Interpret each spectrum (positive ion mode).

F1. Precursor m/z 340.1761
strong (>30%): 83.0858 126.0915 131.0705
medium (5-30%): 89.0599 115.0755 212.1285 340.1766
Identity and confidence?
Ion formula C17H26NO6+; adduct and structure open. It comes off at 342 s.
Fragment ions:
- 83.0858 C6H11+
- 89.0599 C4H9O2+
- 115.0755 C6H11O2+
- 126.0915 C7H12NO+
- 131.0705 C6H11O3+
- 212.1285 C11H18NO3+
- 340.1766 C17H26NO6+ (precursor)

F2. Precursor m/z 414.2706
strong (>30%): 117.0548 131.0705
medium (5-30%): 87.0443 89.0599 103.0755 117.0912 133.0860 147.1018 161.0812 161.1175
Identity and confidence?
C18H40NO9+; most likely C18H36O9 as [M+NH4]+. No structure assigned. It comes off at 343 s.
Structure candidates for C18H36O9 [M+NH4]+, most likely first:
- COC(=O)COCCOCCOCCOCCOCCOCCOC(C)C, p=0.19
- CCOCCOCCOCCOCCOCCOCCOCCC(=O)OC, p=0.08
- something else, p=0.73
Fragment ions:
- 87.0443 C4H7O2+
- 89.0599 C4H9O2+
- 103.0755 C5H11O2+
- 117.0548 C5H9O3+
- 117.0912 C6H13O2+
- 131.0705 C6H11O3+
- 147.1018 C7H15O3+
- 161.0812 C7H13O4+
- 161.1175 C8H17O3+

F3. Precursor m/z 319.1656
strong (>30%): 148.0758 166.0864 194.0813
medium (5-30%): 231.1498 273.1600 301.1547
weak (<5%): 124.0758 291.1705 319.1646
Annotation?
C17H23N2O4+; most likely C17H22N2O4 as [M+H]+. No structure assigned. It comes off at 345 s.
Fragment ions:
- 124.0758 C7H10NO+
- 148.0758 C9H10NO+
- 166.0864 C9H12NO2+
- 194.0813 C10H12NO3+
- 231.1498 C14H19N2O+
- 273.1600 C16H21N2O2+
- 291.1705 C16H23N2O3+
- 301.1547 C17H21N2O3+
- 319.1646 C17H23N2O4+ (precursor)

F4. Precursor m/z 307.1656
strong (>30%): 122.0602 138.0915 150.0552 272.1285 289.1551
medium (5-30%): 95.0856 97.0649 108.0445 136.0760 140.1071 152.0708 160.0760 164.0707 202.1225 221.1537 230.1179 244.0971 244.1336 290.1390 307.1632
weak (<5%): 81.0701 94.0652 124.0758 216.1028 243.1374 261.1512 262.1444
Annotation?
Ion formula C16H23N2O4+; adduct and structure open. It comes off at 346 s.
Fragment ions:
- 81.0701 C6H9+
- 94.0652 C6H8N+
- 95.0856 C7H11+
- 97.0649 C6H9O+
- 108.0445 C6H6NO+
- 122.0602 C7H8NO+
- 124.0758 C7H10NO+
- 136.0760 C8H10NO+
- 138.0915 C8H12NO+
- 140.1071 C8H14NO+
- 150.0552 C8H8NO2+
- 152.0708 C8H10NO2+
- 160.0760 C10H10NO+
- 164.0707 C9H10NO2+
- 202.1225 C13H16NO+
- 216.1028 C13H14NO2+
- 221.1537 C14H21O2+
- 230.1179 C14H16NO2+
- 244.0971 C14H14NO3+
- 244.1336 C15H18NO2+
- 262.1444 C15H20NO3+
- 272.1285 C16H18NO3+
- 289.1551 C16H21N2O3+
- 290.1390 C16H20NO4+
- 307.1632 C16H23N2O4+ (precursor)

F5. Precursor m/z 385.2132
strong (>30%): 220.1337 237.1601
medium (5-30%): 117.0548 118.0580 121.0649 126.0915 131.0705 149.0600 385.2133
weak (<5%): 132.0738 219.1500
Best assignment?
Ion formula C22H29N2O4+; adduct and structure open. It comes off at 348 s.
Fragment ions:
- 117.0548 C5H9O3+
- 121.0649 C8H9O+
- 126.0915 C7H12NO+
- 131.0705 C6H11O3+
- 149.0600 C9H9O2+
- 219.1500 C13H19N2O+
- 220.1337 C13H18NO2+
- 237.1601 C13H21N2O2+
- 385.2133 C22H29N2O4+ (precursor)

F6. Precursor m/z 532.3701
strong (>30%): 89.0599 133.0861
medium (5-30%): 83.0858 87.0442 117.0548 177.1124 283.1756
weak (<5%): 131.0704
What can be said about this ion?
C24H54NO11+; most likely C24H50O11 as [M+NH4]+. No structure assigned. It comes off at 348 s.
Structure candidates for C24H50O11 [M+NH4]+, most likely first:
- CC(CO)OCC(C)OCC(C)OCC(C)OCCOCCOCCOCCOCCOCCO (in silico), p=0.08
- CCCCOCCOCCOCCOCCOCCOCCOCCOCCOCCOCCO, p=0.08
- CCC(C)OCCOCCOCCOCCOCCOCCOCCOCCOCCOCCO, p=0.04
- something else, p=0.80
Fragment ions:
- 83.0858 C6H11+
- 87.0442 C4H7O2+
- 89.0599 C4H9O2+
- 117.0548 C5H9O3+
- 131.0704 C6H11O3+
- 177.1124 C8H17O4+
- 283.1756 C12H27O7+

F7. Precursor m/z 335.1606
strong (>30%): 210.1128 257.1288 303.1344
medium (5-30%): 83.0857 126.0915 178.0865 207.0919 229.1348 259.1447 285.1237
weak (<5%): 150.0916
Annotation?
C17H23N2O5+; most likely C17H22N2O5 as [M+H]+. No structure assigned. It comes off at 350 s.
Fragment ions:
- 83.0857 C6H11+
- 126.0915 C7H12NO+
- 150.0916 C9H12NO+
- 178.0865 C10H12NO2+
- 207.0919 C14H11N2+
- 210.1128 C11H16NO3+
- 229.1348 C14H17N2O+
- 257.1288 C15H17N2O2+
- 259.1447 C15H19N2O2+
- 285.1237 C16H17N2O3+
- 303.1344 C16H19N2O4+

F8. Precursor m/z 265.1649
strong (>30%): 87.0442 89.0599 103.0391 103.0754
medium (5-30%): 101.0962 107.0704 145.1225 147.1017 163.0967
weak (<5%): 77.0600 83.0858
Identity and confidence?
C12H25O6+; most likely C12H24O6 as [M+H]+. No structure assigned. It comes off at 350 s.
Fragment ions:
- 77.0600 C3H9O2+
- 83.0858 C6H11+
- 87.0442 C4H7O2+
- 89.0599 C4H9O2+
- 101.0962 C6H13O+
- 103.0391 C4H7O3+
- 103.0754 C5H11O2+
- 107.0704 C4H11O3+
- 145.1225 C8H17O2+
- 147.1017 C7H15O3+
- 163.0967 C7H15O4+

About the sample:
Source given for the study: environmental samples
Instrument: Q Exactive
Material: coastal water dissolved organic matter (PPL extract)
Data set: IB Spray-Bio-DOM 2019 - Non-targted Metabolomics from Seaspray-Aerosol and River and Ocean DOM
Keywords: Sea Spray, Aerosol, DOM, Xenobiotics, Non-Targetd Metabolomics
